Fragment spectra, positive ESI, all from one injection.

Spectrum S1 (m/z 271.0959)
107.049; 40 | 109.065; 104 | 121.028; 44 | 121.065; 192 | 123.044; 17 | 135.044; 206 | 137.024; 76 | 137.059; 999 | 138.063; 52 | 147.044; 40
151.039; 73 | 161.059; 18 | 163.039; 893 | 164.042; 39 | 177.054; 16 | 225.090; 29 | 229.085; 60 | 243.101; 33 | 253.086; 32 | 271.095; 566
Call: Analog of Dihydrodaidzein (O=C1c2ccc(O)cc2OCC1c1ccc(O)cc1); mass difference +14.0157, +CH2. That gives C16H14O4 ([M+H]+). Probably one more CH2 (methylated form or homolog); the site is not known. The link is tentative. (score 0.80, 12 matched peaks). tR 617 s.
Peak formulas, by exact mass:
m/z 107.049 C7H7O+ (C9H8O3 lost)
m/z 109.065 C7H9O+ (C9H6O3 lost)
m/z 121.028 C7H5O2+ (C9H10O2 lost)
m/z 121.065 C8H9O+ (C8H6O3 lost)
m/z 123.044 C7H7O2+ (C9H8O2 lost)
m/z 135.044 C8H7O2+ (C8H8O2 lost)
m/z 137.024 C7H5O3+ (C9H10O lost)
m/z 137.059 C8H9O2+ (C8H6O2 lost)
m/z 147.044 C9H7O2+ (C7H8O2 lost)
m/z 151.039 C8H7O3+ (C8H8O lost)
m/z 161.059 C10H9O2+ (C6H6O2 lost)
m/z 163.039 C9H7O3+ (C7H8O lost)
m/z 177.054 C10H9O3+ (C6H6O lost)
m/z 225.090 C15H13O2+ (CH2O2 lost)
m/z 229.085 C14H13O3+ (C2H2O lost)
m/z 243.101 C15H15O3+ (CO lost)
m/z 253.086 C16H13O3+ (H2O lost)
m/z 271.095 C16H15O4+ precursor

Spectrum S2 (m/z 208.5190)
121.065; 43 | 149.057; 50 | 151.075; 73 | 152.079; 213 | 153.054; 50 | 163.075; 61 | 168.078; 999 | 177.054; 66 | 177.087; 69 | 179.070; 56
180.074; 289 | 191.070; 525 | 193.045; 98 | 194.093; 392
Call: Unassigned. tR 638 s.

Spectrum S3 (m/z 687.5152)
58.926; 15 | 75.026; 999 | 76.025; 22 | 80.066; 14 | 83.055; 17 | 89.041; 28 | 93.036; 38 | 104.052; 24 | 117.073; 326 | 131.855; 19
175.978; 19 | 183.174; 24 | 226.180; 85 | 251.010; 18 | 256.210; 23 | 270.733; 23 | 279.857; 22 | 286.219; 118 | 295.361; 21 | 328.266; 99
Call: Not annotated. tR 762 s.

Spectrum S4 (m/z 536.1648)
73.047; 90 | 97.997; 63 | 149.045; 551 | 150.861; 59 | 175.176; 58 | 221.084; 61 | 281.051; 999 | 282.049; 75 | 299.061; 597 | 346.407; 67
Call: No annotation. tR 785 s.

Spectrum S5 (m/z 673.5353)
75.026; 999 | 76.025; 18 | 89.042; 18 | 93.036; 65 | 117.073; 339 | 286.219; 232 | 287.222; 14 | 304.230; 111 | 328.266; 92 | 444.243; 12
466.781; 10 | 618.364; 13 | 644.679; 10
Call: Not annotated. tR 797 s.

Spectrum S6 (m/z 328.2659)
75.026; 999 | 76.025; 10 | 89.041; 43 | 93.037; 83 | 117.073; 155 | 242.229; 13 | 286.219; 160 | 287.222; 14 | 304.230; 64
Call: Level 4: C19H37NOS | [M+H]+. tR 806 s.
Peak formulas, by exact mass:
m/z 75.026 C3H7S+
m/z 89.041 C4H9S+
m/z 93.037 C3H9OS+
m/z 117.073 C6H13S+
m/z 286.219 C16H32NOS+ (C3H6 lost)

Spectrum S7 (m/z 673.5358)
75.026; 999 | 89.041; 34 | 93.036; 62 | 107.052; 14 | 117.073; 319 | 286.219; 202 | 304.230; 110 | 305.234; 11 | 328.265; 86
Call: No confident match or formula. tR 829 s.

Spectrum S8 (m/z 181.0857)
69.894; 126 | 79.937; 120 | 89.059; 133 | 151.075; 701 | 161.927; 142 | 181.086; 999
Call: C10H13O3+; most likely C10H12O3 as [M+H]+. No structure assigned. tR 839 s.
Chance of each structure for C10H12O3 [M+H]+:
4-methoxy-5-phenyl-1,3-dioxolane, COC1OCOC1c1ccccc1 (0.19)
4-(4-methoxyphenyl)-1,3-dioxolane, COc1ccc(C2COCO2)cc1 (0.06)
5,6-dimethoxy-1,3-dihydro-2-benzofuran, COc1cc2c(cc1OC)COC2 (0.03)
2-(4-oxo-2-propyl-3-pyranyl)acetaldehyde, CCCc1occc(=O)c1CC=O (0.03)
not listed (0.69)
Peak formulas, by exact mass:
m/z 89.059 C4H9O2+ (C6H4O lost)
m/z 151.075 C9H11O2+ (CH2O lost)
m/z 181.086 C10H13O3+ precursor

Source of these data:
Listed for the study as a whole: Aspergillaceae sp., Meruliaceae sp.
Acquired on: Q Exactive Plus
Run details: extract: 50/50 methanol/water; material: unwetted wood shavings
Title: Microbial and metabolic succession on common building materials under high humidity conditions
Tags: metabolomics, built environment, wood
MassIVE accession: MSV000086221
